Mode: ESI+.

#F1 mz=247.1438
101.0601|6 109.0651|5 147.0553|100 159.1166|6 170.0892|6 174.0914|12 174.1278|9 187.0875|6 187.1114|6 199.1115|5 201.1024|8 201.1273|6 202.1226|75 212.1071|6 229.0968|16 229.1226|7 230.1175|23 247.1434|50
The ion is C14H19N2O2+. RT 295 s.
Fragment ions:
- m/z 101.0601 C5H9O2+ (loss of C9H10N2)
- m/z 109.0651 C7H9O+ (loss of C7H10N2O)
- m/z 147.0553 C8H7N2O+ (loss of C6H12O)
- m/z 159.1166 C12H15+ (loss of C2H4N2O2)
- m/z 174.0914 C11H12NO+ (loss of C3H7NO)
- m/z 174.1278 C12H16N+ (loss of C2H3NO2)
- m/z 187.0875 C11H11N2O+ (loss of C3H8O)
- m/z 187.1114 C13H15O+ (loss of CH4N2O)
- m/z 201.1024 C12H13N2O+ (loss of C2H6O)
- m/z 202.1226 C13H16NO+ (loss of CH3NO)
- m/z 212.1071 C14H14NO+ (loss of H2O + NH3)
- m/z 230.1175 C14H16NO2+ (loss of NH3)
- m/z 247.1434 precursor

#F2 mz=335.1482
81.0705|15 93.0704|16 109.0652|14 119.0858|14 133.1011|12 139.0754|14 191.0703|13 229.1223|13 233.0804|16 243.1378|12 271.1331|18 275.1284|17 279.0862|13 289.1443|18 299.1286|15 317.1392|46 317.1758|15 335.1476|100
The ion is C18H23O6+. RT 337 s.
Fragment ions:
- m/z 81.0705 C6H9+
- m/z 93.0704 C7H9+
- m/z 109.0652 C7H9O+
- m/z 119.0858 C9H11+
- m/z 139.0754 C8H11O2+ (loss of C10H12O4)
- m/z 191.0703 C11H11O3+ (loss of C7H12O3)
- m/z 229.1223 C15H17O2+ (loss of C3H6O4)
- m/z 233.0804 C13H13O4+ (loss of C5H10O2)
- m/z 243.1378 C16H19O2+ (loss of C2H4O4)
- m/z 271.1331 C17H19O3+ (loss of CH2O2 + H2O)
- m/z 275.1284 C16H19O4+ (loss of C2H4O2)
- m/z 279.0862 C14H15O6+ (loss of C4H8)
- m/z 289.1443 C17H21O4+ (loss of CH2O2)
- m/z 299.1286 C18H19O4+ (loss of 2 H2O)
- m/z 317.1392 C18H21O5+ (loss of H2O)
- m/z 335.1476 precursor

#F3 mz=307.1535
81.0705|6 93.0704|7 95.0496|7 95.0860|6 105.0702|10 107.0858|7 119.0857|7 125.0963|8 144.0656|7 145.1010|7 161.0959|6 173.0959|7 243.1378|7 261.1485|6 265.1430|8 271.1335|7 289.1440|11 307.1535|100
Likely formula C17H22O5 ([M+H]+, ion C17H23O5+). RT 331 s.
Fragment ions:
- m/z 81.0705 C6H9+
- m/z 93.0704 C7H9+
- m/z 95.0496 C6H7O+
- m/z 95.0860 C7H11+
- m/z 105.0702 C8H9+
- m/z 107.0858 C8H11+
- m/z 119.0857 C9H11+ (loss of C8H12O5)
- m/z 125.0963 C8H13O+ (loss of C9H10O4)
- m/z 161.0959 C11H13O+ (loss of C6H10O4)
- m/z 173.0959 C12H13O+ (loss of C5H10O4)
- m/z 243.1378 C16H19O2+ (loss of CH2O2 + H2O)
- m/z 261.1485 C16H21O3+ (loss of CH2O2)
- m/z 265.1430 C15H21O4+ (loss of C2H2O)
- m/z 271.1335 C17H19O3+ (loss of 2 H2O)
- m/z 289.1440 C17H21O4+ (loss of H2O)
- m/z 307.1535 precursor
Structure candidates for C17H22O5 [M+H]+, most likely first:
- Tenulin, CC1CC2OC(=O)C3(C)C2C(OC3(C)O)C2(C)C(=O)C=CC12, p=39%
- Arnicolide A, CC(=O)OC1C2C(CC(C)C3C=CC(=O)C31C)OC(=O)C2C, p=7%
- CC1CCC2C(=C3CC3)C(=O)OC3OC4(C)CCC1C32OO4, p=4%
- something else, p=50%

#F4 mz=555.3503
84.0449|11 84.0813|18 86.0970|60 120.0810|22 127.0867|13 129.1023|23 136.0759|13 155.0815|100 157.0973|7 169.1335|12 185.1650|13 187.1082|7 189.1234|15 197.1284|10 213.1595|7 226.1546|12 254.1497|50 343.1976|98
Likely formula C26H46N6O7 ([M+H]+, ion C26H47N6O7+). Class: Polypeptides. RT 240 s.
Fragment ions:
- m/z 84.0449 C4H6NO+
- m/z 84.0813 C5H10N+
- m/z 86.0970 C5H12N+
- m/z 120.0810 C8H10N+
- m/z 127.0867 C6H11N2O+
- m/z 129.1023 C6H13N2O+
- m/z 136.0759 C8H10NO+
- m/z 155.0815 C7H11N2O2+
- m/z 157.0973 C7H13N2O2+
- m/z 169.1335 C9H17N2O+
- m/z 185.1650 C10H21N2O+
- m/z 187.1082 C8H15N2O3+
- m/z 189.1234 C8H17N2O3+
- m/z 197.1284 C10H17N2O2+
- m/z 213.1595 C11H21N2O2+
- m/z 226.1546 C11H20N3O2+
- m/z 254.1497 C12H20N3O3+
- m/z 343.1976 C15H27N4O5+

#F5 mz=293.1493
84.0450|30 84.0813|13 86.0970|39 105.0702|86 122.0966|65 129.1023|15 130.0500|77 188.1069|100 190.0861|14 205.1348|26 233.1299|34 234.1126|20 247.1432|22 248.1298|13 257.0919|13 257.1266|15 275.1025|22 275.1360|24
Unassigned. RT 283 s.

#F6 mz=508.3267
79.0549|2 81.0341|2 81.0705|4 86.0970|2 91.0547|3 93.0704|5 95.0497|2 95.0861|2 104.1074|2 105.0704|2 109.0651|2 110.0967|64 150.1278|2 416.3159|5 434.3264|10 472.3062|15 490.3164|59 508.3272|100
The ion is C28H46NO7+. RT 376 s.
Fragment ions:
- m/z 81.0705 C6H9+
- m/z 91.0547 C7H7+
- m/z 93.0704 C7H9+
- m/z 110.0967 C7H12N+
- m/z 416.3159 C26H42NO3+ (loss of C2H4O4)
- m/z 434.3264 C26H44NO4+ (loss of C2H2O3)
- m/z 472.3062 C28H42NO5+ (loss of 2 H2O)
- m/z 490.3164 C28H44NO6+ (loss of H2O)
- m/z 508.3272 precursor

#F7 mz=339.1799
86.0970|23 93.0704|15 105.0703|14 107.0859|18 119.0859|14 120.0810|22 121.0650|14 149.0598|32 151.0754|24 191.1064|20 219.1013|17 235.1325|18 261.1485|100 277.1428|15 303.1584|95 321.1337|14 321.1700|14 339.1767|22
Best formula C18H26O6 as [M+H]+; not identified further. RT 292 s.
Fragment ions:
- m/z 93.0704 C7H9+
- m/z 105.0703 C8H9+
- m/z 107.0859 C8H11+
- m/z 119.0859 C9H11+
- m/z 121.0650 C8H9O+
- m/z 149.0598 C9H9O2+ (loss of C9H18O4)
- m/z 151.0754 C9H11O2+ (loss of C9H16O4)
- m/z 191.1064 C12H15O2+ (loss of C6H12O4)
- m/z 219.1013 C13H15O3+ (loss of C5H12O3)
- m/z 235.1325 C14H19O3+ (loss of C4H8O3)
- m/z 261.1485 C16H21O3+ (loss of C2H6O3)
- m/z 277.1428 C16H21O4+ (loss of C2H6O2)
- m/z 303.1584 C18H23O4+ (loss of 2 H2O)
- m/z 321.1700 C18H25O5+ (loss of H2O)
- m/z 339.1767 precursor

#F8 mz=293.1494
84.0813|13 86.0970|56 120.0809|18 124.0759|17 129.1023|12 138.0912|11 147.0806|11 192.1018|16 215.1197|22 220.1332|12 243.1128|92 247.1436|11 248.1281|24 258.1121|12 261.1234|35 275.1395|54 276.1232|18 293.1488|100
The ion is C15H21N2O4+. RT 243 s.
Fragment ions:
- m/z 84.0813 C5H10N+
- m/z 86.0970 C5H12N+
- m/z 120.0809 C8H10N+ (loss of C7H11NO4)
- m/z 124.0759 C7H10NO+ (loss of C8H11NO3)
- m/z 129.1023 C6H13N2O+ (loss of C9H8O3)
- m/z 138.0912 C8H12NO+ (loss of C7H9NO3)
- m/z 147.0806 C10H11O+ (loss of C5H10N2O3)
- m/z 192.1018 C11H14NO2+ (loss of C4H7NO2)
- m/z 220.1332 C13H18NO2+ (loss of C2H3NO2)
- m/z 243.1128 C14H15N2O2+ (loss of CH6O2)
- m/z 247.1436 C14H19N2O2+ (loss of CH2O2)
- m/z 248.1281 C14H18NO3+ (loss of CH3NO)
- m/z 258.1121 C15H16NO3+ (loss of H2O + NH3)
- m/z 261.1234 C14H17N2O3+ (loss of CH4O)
- m/z 275.1395 C15H19N2O3+ (loss of H2O)
- m/z 276.1232 C15H18NO4+ (loss of NH3)
- m/z 293.1488 precursor
Structure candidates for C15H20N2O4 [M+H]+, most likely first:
- Epiderstatin, CC1CC(C)C(O)=NC1=CC(=O)CC1CC(=O)N=C(O)C1, p=31%
- Bripiodionen, CC(C)C1OC(=C2C(=O)C(CC(N)=O)N=C2O)C=CC1C, p=11%
- CC1CC(C)C(O)=C(C(=N)CC2CC(=O)NC(=O)C2)C1=O, p=7%
- something else, p=51%

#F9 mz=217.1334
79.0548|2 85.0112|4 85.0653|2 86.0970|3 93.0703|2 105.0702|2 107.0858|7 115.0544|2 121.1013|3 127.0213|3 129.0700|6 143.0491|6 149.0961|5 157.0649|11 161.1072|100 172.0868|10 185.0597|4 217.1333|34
The ion is C13H17N2O+. RT 332 s.
Fragment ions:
- m/z 107.0858 C8H11+ (loss of C5H6N2O)
- m/z 129.0700 C10H9+ (loss of C3H8N2O)
- m/z 143.0491 C10H7O+ (loss of C3H10N2)
- m/z 149.0961 C10H13O+ (loss of C3H4N2)
- m/z 157.0649 C11H9O+ (loss of C2H8N2)
- m/z 161.1072 C10H13N2+ (loss of C3H4O)
- m/z 217.1333 precursor

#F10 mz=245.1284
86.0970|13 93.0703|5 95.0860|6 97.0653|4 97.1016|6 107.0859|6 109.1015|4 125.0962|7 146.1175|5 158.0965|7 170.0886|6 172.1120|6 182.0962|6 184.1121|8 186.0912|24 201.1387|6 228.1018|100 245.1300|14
The ion is C14H17N2O2+. RT 300 s.
Fragment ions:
- m/z 86.0970 C5H12N+ (loss of C9H5NO2)
- m/z 93.0703 C7H9+ (loss of C7H8N2O2)
- m/z 95.0860 C7H11+ (loss of C7H6N2O2)
- m/z 97.0653 C6H9O+ (loss of C8H8N2O)
- m/z 97.1016 C7H13+ (loss of C7H4N2O2)
- m/z 107.0859 C8H11+ (loss of C6H6N2O2)
- m/z 109.1015 C8H13+ (loss of C6H4N2O2)
- m/z 125.0962 C8H13O+ (loss of C6H4N2O)
- m/z 158.0965 C11H12N+ (loss of C3H5NO2)
- m/z 172.1120 C12H14N+ (loss of C2H3NO2)
- m/z 182.0962 C13H12N+ (loss of CH5NO2)
- m/z 184.1121 C13H14N+ (loss of CH3NO2)
- m/z 186.0912 C12H12NO+ (loss of C2H5NO)
- m/z 201.1387 C13H17N2+ (loss of CO2)
- m/z 228.1018 C14H14NO2+ (loss of NH3)
- m/z 245.1300 precursor

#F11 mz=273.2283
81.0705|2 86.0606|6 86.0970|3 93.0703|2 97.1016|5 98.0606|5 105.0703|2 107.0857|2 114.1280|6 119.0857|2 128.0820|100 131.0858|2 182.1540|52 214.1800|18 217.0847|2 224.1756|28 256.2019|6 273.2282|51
Likely formula C13H28N4O2 ([M+H]+, ion C13H29N4O2+). RT 319 s.
Fragment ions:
- m/z 86.0606 C4H8NO+ (loss of C9H21N3O)
- m/z 97.1016 C7H13+ (loss of C6H16N4O2)
- m/z 98.0606 C5H8NO+ (loss of C8H21N3O)
- m/z 114.1280 C7H16N+ (loss of C6H13N3O2)
- m/z 128.0820 C5H10N3O+ (loss of C8H19NO)
- m/z 182.1540 C11H20NO+ (loss of C2H9N3O)
- m/z 214.1800 C12H24NO2+ (loss of CH5N3)
- m/z 224.1756 C12H22N3O+ (loss of CH7NO)
- m/z 256.2019 C13H26N3O2+ (loss of NH3)
- m/z 273.2282 precursor
Structure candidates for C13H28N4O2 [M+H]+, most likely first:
- 3-carbamimidamido-N-(2-methoxyheptyl)-2-methylpropanamide, CCCCCC(CNC(=O)C(C)CNC(=N)N)OC, p=21%
- CCCCCC(CNC(=O)C(C)CNC=NN)OC, p=17%
- something else, p=62%

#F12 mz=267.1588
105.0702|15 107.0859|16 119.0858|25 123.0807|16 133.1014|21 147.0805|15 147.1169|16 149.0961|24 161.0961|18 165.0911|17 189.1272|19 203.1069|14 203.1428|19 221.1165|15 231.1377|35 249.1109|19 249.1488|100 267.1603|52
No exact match. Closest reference: parthenolide, C=C1C(=O)OC2C1CCC(C)=CCCC1(C)OC21 ([M+H]+ 249.1485), shifted by +18.0106 (+H2O). That gives C15H23O4+. The link is tentative. RT 296 s.
Fragment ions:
- m/z 105.0702 C8H9+ (loss of C7H14O4)
- m/z 107.0859 C8H11+ (loss of C7H12O4)
- m/z 119.0858 C9H11+ (loss of C6H12O4)
- m/z 123.0807 C8H11O+ (loss of C7H12O3)
- m/z 147.0805 C10H11O+ (loss of C5H12O3)
- m/z 147.1169 C11H15+ (loss of C4H8O4)
- m/z 149.0961 C10H13O+ (loss of C5H10O3)
- m/z 161.0961 C11H13O+ (loss of C4H10O3)
- m/z 165.0911 C10H13O2+ (loss of C5H10O2)
- m/z 189.1272 C13H17O+ (loss of C2H6O3)
- m/z 203.1069 C13H15O2+ (loss of C2H8O2)
- m/z 203.1428 C14H19O+ (loss of CH2O2 + H2O)
- m/z 221.1165 C13H17O3+ (loss of C2H6O)
- m/z 231.1377 C15H19O2+ (loss of 2 H2O)
- m/z 249.1488 C15H21O3+ (loss of H2O)
- m/z 267.1603 precursor

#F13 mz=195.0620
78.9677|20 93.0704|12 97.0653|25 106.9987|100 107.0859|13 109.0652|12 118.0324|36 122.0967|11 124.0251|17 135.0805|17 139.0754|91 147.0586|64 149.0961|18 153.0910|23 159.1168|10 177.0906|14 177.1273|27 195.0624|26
Likely formula C6H14N2OS2 ([M+H]+, ion C6H15N2OS2+). Class: Carboxylic acids and derivatives. RT 278 s.
Fragment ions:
- m/z 78.9677 CH3S2+ (loss of C5H12N2O)
- m/z 97.0653 C6H9O+ (loss of H6N2S2)
- m/z 106.9987 C3H7S2+ (loss of C3H8N2O)
- m/z 118.0324 C4H8NOS+ (loss of C2H7NS)
- m/z 124.0251 C3H10NS2+ (loss of C3H5NO)
- m/z 147.0586 C5H11N2OS+ (loss of CH4S)
- m/z 195.0624 precursor
Structure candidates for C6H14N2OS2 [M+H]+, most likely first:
- CSSCCNC(=O)CCN (in silico), p=21%
- something else, p=79%

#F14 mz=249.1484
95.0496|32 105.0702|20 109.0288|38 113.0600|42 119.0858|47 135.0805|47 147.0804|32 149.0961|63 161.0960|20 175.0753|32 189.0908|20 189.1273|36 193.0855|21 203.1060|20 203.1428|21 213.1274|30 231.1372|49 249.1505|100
Not annotated. RT 323 s.

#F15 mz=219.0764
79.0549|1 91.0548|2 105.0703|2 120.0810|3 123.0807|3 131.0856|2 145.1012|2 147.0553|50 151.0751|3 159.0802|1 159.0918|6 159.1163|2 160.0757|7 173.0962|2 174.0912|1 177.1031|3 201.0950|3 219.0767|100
Likely formula C11H10N2O3 ([M+H]+, ion C11H11N2O3+). RT 247 s.
Fragment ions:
- m/z 120.0810 C8H10N+ (loss of C3HNO3)
- m/z 123.0807 C8H11O+ (loss of C3N2O2)
- m/z 147.0553 C8H7N2O+ (loss of C3H4O2)
- m/z 151.0751 C9H11O2+ (loss of C2N2O)
- m/z 160.0757 C10H10NO+ (loss of CHNO2)
- m/z 219.0767 precursor

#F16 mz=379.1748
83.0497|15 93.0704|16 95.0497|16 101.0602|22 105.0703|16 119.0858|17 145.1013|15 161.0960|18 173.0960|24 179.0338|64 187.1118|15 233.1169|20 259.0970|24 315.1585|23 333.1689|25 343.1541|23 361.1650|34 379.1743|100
The ion is C20H27O7+. RT 360 s.
Fragment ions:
- m/z 83.0497 C5H7O+
- m/z 93.0704 C7H9+
- m/z 95.0497 C6H7O+
- m/z 101.0602 C5H9O2+
- m/z 105.0703 C8H9+
- m/z 119.0858 C9H11+
- m/z 161.0960 C11H13O+
- m/z 173.0960 C12H13O+
- m/z 179.0338 C9H7O4+
- m/z 187.1118 C13H15O+ (loss of C7H12O6)
- m/z 233.1169 C14H17O3+ (loss of C6H10O4)
- m/z 259.0970 C15H15O4+ (loss of C5H12O3)
- m/z 315.1585 C19H23O4+ (loss of CH2O2 + H2O)
- m/z 333.1689 C19H25O5+ (loss of CH2O2)
- m/z 343.1541 C20H23O5+ (loss of 2 H2O)
- m/z 361.1650 C20H25O6+ (loss of H2O)
- m/z 379.1743 precursor

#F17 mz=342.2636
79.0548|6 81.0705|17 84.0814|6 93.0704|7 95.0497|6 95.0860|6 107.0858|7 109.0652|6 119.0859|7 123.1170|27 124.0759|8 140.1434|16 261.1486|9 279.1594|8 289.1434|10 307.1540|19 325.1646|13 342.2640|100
The ion is C19H36NO4+. RT 378 s.
Fragment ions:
- m/z 79.0548 C6H7+
- m/z 81.0705 C6H9+
- m/z 84.0814 C5H10N+
- m/z 93.0704 C7H9+
- m/z 95.0497 C6H7O+
- m/z 95.0860 C7H11+
- m/z 107.0858 C8H11+
- m/z 109.0652 C7H9O+
- m/z 119.0859 C9H11+
- m/z 123.1170 C9H15+
- m/z 124.0759 C7H10NO+
- m/z 140.1434 C9H18N+
- m/z 342.2640 precursor

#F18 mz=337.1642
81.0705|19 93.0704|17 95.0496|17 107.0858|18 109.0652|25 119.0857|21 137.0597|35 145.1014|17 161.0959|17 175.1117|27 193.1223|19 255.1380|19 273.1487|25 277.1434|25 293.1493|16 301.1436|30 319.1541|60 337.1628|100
No confident match or formula. RT 330 s.

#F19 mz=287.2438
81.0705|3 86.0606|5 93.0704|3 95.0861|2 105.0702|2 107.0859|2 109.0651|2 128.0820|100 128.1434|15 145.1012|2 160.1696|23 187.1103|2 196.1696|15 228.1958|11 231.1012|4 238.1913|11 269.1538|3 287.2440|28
Likely formula C14H30N4O2 ([M+H]+, ion C14H31N4O2+). RT 358 s.
Fragment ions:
- m/z 86.0606 C4H8NO+
- m/z 128.0820 C5H10N3O+ (loss of C9H21NO)
- m/z 128.1434 C8H18N+ (loss of C6H13N3O2)
- m/z 160.1696 C9H22NO+ (loss of C5H9N3O)
- m/z 196.1696 C12H22NO+ (loss of C2H9N3O)
- m/z 228.1958 C13H26NO2+ (loss of CH5N3)
- m/z 238.1913 C13H24N3O+ (loss of CH7NO)
- m/z 287.2440 precursor

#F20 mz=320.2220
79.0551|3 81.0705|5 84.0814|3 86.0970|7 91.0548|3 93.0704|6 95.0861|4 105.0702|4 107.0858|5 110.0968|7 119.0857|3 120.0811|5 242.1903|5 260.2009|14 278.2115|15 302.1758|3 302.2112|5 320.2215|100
The ion is C19H30NO3+. RT 275 s.
Fragment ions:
- m/z 79.0551 C6H7+
- m/z 81.0705 C6H9+
- m/z 84.0814 C5H10N+
- m/z 86.0970 C5H12N+
- m/z 91.0548 C7H7+
- m/z 93.0704 C7H9+
- m/z 95.0861 C7H11+
- m/z 105.0702 C8H9+
- m/z 107.0858 C8H11+
- m/z 110.0968 C7H12N+
- m/z 119.0857 C9H11+
- m/z 120.0811 C8H10N+
- m/z 242.1903 C17H24N+ (loss of C2H6O3)
- m/z 260.2009 C17H26NO+ (loss of C2H4O2)
- m/z 278.2115 C17H28NO2+ (loss of C2H2O)
- m/z 302.2112 C19H28NO2+ (loss of H2O)
- m/z 320.2215 precursor

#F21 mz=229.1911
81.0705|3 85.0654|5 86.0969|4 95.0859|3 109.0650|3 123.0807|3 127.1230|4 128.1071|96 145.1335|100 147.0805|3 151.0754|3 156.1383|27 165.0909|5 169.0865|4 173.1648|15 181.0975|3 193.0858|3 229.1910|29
Likely formula C12H24N2O2 ([M+H]+, ion C12H25N2O2+). RT 254 s.
Fragment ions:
- m/z 85.0654 C5H9O+ (loss of C7H16N2O)
- m/z 128.1071 C7H14NO+ (loss of C5H11NO)
- m/z 145.1335 C7H17N2O+ (loss of C5H8O)
- m/z 156.1383 C9H18NO+ (loss of C3H7NO)
- m/z 173.1648 C9H21N2O+ (loss of C3H4O)
- m/z 229.1910 precursor

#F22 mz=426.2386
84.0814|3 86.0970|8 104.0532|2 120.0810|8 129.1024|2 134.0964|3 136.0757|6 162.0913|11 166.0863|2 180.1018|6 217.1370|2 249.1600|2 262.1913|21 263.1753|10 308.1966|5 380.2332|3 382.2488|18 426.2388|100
Formula C24H31N3O4 ([M+H]+), rings plus double bonds: 11. No structure assigned. RT 244 s.
Fragment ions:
- m/z 84.0814 C5H10N+
- m/z 86.0970 C5H12N+
- m/z 120.0810 C8H10N+
- m/z 129.1024 C6H13N2O+
- m/z 134.0964 C9H12N+
- m/z 136.0757 C8H10NO+
- m/z 162.0913 C10H12NO+
- m/z 166.0863 C9H12NO2+
- m/z 180.1018 C10H14NO2+
- m/z 249.1600 C14H21N2O2+ (loss of C10H11NO2)
- m/z 262.1913 C15H24N3O+ (loss of C9H8O3)
- m/z 263.1753 C15H23N2O2+ (loss of C9H9NO2)
- m/z 308.1966 C16H26N3O3+ (loss of C8H6O)
- m/z 380.2332 C23H30N3O2+ (loss of CH2O2)
- m/z 382.2488 C23H32N3O2+ (loss of CO2)
- m/z 426.2388 precursor

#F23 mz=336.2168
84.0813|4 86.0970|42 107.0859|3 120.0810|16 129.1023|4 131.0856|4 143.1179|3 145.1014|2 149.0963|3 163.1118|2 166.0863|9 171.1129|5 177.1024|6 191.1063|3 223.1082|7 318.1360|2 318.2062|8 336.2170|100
Best ion formula, uncertain: C19H30NO4+. RT 259 s.
Fragment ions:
- m/z 84.0813 C5H10N+
- m/z 86.0970 C5H12N+
- m/z 107.0859 C8H11+
- m/z 120.0810 C8H10N+
- m/z 149.0963 C10H13O+ (loss of C9H17NO3)
- m/z 163.1118 C11H15O+ (loss of C8H15NO3)
- m/z 166.0863 C9H12NO2+ (loss of C10H18O2)
- m/z 191.1063 C12H15O2+ (loss of C7H15NO2)
- m/z 318.2062 C19H28NO3+ (loss of H2O)
- m/z 336.2170 precursor

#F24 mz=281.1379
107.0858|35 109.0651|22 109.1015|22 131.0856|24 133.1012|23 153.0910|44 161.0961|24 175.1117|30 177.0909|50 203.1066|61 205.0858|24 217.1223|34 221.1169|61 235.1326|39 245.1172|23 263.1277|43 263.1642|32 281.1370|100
Level 3: related to the [M+H-2H2O]+ ion of Dihydroartemisinin, CC1CCC2C(C)C(O)OC3OC4(C)CCC1C32OO4, with +O2 (+31.9898 Da). Ion formula C15H21O5+. The link is tentative. RT 347 s.
Fragment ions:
- m/z 107.0858 C8H11+ (loss of C7H10O5)
- m/z 109.0651 C7H9O+ (loss of C8H12O4)
- m/z 153.0910 C9H13O2+ (loss of C6H8O3)
- m/z 161.0961 C11H13O+ (loss of C4H8O4)
- m/z 175.1117 C12H15O+ (loss of C3H6O4)
- m/z 177.0909 C11H13O2+ (loss of C4H8O3)
- m/z 203.1066 C13H15O2+ (loss of C2H6O3)
- m/z 205.0858 C12H13O3+ (loss of C3H8O2)
- m/z 217.1223 C14H17O2+ (loss of CH2O2 + H2O)
- m/z 221.1169 C13H17O3+ (loss of C2H4O2)
- m/z 235.1326 C14H19O3+ (loss of CH2O2)
- m/z 245.1172 C15H17O3+ (loss of 2 H2O)
- m/z 263.1277 C15H19O4+ (loss of H2O)
- m/z 281.1370 precursor

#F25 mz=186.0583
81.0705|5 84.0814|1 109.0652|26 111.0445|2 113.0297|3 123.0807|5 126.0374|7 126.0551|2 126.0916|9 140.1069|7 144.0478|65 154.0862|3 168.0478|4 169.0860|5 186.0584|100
The ion is C8H12NO2S+. RT 248 s.
Fragment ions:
- m/z 81.0705 C6H9+ (loss of C2H3NO2S)
- m/z 109.0652 C7H9O+ (loss of CH3NOS)
- m/z 123.0807 C8H11O+ (loss of HNOS)
- m/z 126.0374 C6H8NS+ (loss of C2H4O2)
- m/z 126.0916 C7H12NO+ (loss of COS)
- m/z 144.0478 C6H10NOS+ (loss of C2H2O)
- m/z 154.0862 C8H12NO2+ (loss of S)
- m/z 168.0478 C8H10NOS+ (loss of H2O)
- m/z 186.0584 precursor
Structure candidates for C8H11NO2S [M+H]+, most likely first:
- CC(=O)OCCc1scnc1C, p=12%
- something else, p=88%

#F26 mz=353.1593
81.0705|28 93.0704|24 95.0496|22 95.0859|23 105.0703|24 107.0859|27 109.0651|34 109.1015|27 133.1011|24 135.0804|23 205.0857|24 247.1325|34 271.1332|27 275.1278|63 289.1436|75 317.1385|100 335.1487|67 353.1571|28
Likely formula C18H24O7 ([M+H]+, ion C18H25O7+). RT 358 s.
Fragment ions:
- m/z 81.0705 C6H9+
- m/z 93.0704 C7H9+
- m/z 95.0496 C6H7O+
- m/z 95.0859 C7H11+
- m/z 105.0703 C8H9+
- m/z 107.0859 C8H11+
- m/z 109.0651 C7H9O+
- m/z 109.1015 C8H13+
- m/z 205.0857 C12H13O3+ (loss of C6H12O4)
- m/z 247.1325 C15H19O3+ (loss of C3H6O4)
- m/z 271.1332 C17H19O3+ (loss of CH6O4)
- m/z 275.1278 C16H19O4+ (loss of C2H6O3)
- m/z 289.1436 C17H21O4+ (loss of CH2O2 + H2O)
- m/z 317.1385 C18H21O5+ (loss of 2 H2O)
- m/z 335.1487 C18H23O6+ (loss of H2O)
- m/z 353.1571 precursor

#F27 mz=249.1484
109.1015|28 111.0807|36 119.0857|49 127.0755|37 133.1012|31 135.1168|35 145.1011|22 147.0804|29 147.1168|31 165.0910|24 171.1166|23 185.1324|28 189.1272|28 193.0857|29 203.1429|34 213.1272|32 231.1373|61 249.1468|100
No confident match or formula. RT 287 s.

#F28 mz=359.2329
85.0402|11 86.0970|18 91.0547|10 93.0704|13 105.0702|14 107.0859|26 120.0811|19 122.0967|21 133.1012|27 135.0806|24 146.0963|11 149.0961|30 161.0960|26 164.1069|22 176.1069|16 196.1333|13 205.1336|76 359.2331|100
Likely formula C21H30N2O3 ([M+H]+, ion C21H31N2O3+). RT 325 s.
Fragment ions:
- m/z 85.0402 C3H5N2O+
- m/z 86.0970 C5H12N+
- m/z 91.0547 C7H7+
- m/z 93.0704 C7H9+
- m/z 105.0702 C8H9+
- m/z 107.0859 C8H11+
- m/z 120.0811 C8H10N+
- m/z 122.0967 C8H12N+
- m/z 146.0963 C10H12N+
- m/z 149.0961 C10H13O+
- m/z 161.0960 C11H13O+ (loss of C10H18N2O2)
- m/z 164.1069 C10H14NO+ (loss of C11H17NO2)
- m/z 176.1069 C11H14NO+ (loss of C10H17NO2)
- m/z 196.1333 C11H18NO2+ (loss of C10H13NO)
- m/z 205.1336 C12H17N2O+ (loss of C9H14O2)
- m/z 359.2331 precursor

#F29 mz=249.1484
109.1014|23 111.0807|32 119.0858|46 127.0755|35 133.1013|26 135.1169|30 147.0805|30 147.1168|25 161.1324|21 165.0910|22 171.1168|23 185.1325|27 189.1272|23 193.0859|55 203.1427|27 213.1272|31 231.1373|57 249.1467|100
No confident match or formula. RT 281 s.

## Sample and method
Source given for the study: environmental samples
Mass spectrometer: Q Exactive
Preparation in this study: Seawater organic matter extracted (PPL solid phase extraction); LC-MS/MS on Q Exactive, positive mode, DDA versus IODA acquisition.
Material: seawater dissolved organic matter
Method: IODA acquisition, positive mode
Project: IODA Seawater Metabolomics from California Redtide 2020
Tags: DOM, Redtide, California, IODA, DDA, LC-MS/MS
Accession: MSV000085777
